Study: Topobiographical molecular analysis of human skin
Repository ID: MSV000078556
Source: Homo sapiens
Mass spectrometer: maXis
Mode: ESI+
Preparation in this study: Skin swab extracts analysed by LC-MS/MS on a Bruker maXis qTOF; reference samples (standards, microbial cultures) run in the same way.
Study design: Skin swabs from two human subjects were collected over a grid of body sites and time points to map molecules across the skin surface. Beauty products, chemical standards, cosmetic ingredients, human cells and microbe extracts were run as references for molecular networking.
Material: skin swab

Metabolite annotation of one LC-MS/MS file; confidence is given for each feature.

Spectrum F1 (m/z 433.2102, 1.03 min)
111.0440   8 (C6H7O2+); 117.0586   6; 117.0736   10; 118.0633   30 (C8H8N+); 133.0723   7; 142.0628   7 (C10H8N+); 146.0590   36 (C9H8NO+); 151.1101   7 (C10H15O+); 155.0755   8; 159.0887   6; 188.0688   73 (C11H10NO2+); 205.0968   100 (C11H13N2O2+); 206.0988   7; 213.1554   6; 227.0774   15 (C8H11N4O4+); 230.1213   7; 236.0492   7; 369.1269   7
Call: Ion C21H29N4O6+, likely [M+H]+ of C21H28N4O6; structure open.

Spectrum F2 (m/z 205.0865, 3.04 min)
102.0442   13; 110.0697   6; 115.0540   25 (C9H7+); 117.0697   27 (C9H9+); 127.0526   6 (C10H7+); 128.0631   10; 143.0493   7 (C10H7O+); 144.0507   8; 145.0642   70 (C10H9O+); 146.0694   17; 155.0563   8; 173.0580   100 (C11H9O2+); 174.0599   16; 175.0419   7; 180.0803   8; 184.0936   6; 190.0614   51; 205.0842   35 (C12H13O3+ precursor)
Call: Composition C12H13O3+; not identified further.

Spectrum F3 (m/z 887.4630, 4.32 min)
99.0468   6; 131.0866   7 (C10H11+); 141.0574   6; 211.1457   6; 213.0277   6; 223.1506   6 (C10H23O5+); 245.1562   6; 371.9626   7; 410.6503   6; 416.2452   7; 439.1911   7; 451.2770   7; 455.2246   100; 455.3831   6; 456.2287   22; 457.2252   13 (C19H37O12+); 636.6255   6; 786.1592   6
Call: Best ion formula, uncertain: C42H72NaO18+.

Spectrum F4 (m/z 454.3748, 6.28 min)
97.0662   9; 133.0877   14; 155.1770   7 (C11H23+); 177.1094   7 (C8H17O4+); 199.2003   12; 213.0914   7; 227.1240   8 (C12H19O4+); 230.1965   7; 239.1443   7; 241.2148   7 (C15H29O2+); 243.2315   9 (C15H31O2+); 283.1743   19 (C12H27O7+); 287.2528   11; 393.3137   7; 437.3456   100 (C23H49O7+); 438.3487   14; 439.3992   7; 454.3701   19 (C23H52NO7+ precursor)
Call: Ion C23H52NO7+, likely [M+NH4]+ of C23H48O7; structure open. Likely class: Organooxygen compounds.
Possible structures for C23H48O7 [M+NH4]+ (probability): 0.50 CCCCCCCCCCCOCCOCCOCCOCCOCCOCCO | 0.50 not listed

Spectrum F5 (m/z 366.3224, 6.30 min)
97.1015   6 (C7H13+); 124.1205   8; 133.0858   39; 151.0906   7; 155.1848   7; 159.0068   6; 182.0752   6; 195.1209   62 (C8H19O5+); 199.2030   6 (C13H27O+); 207.1089   6; 233.2289   6; 243.2291   11; 287.2600   10; 333.7013   6; 349.2926   100 (C19H41O5+); 350.2950   8; 351.2935   6; 356.1896   7
Call: Ion C19H44NO5+, likely [M+NH4]+ of C19H40O5; structure open. Likely class: Organooxygen compounds.
Possible structures for C19H40O5 [M+NH4]+ (probability): 0.16 2-[2-[2-(2-undecoxyethoxy)ethoxy]ethoxy]ethanol, CCCCCCCCCCCOCCOCCOCCOCCO | 0.06 2-[2-[2-[2-(9-methyldecoxy)ethoxy]ethoxy]ethoxy]ethanol, CC(C)CCCCCCCCOCCOCCOCCOCCO | 0.04 2-[2-[2-[2-(8-methyldecoxy)ethoxy]ethoxy]ethoxy]ethanol, CCC(C)CCCCCCCOCCOCCOCCOCCO | 0.74 not listed
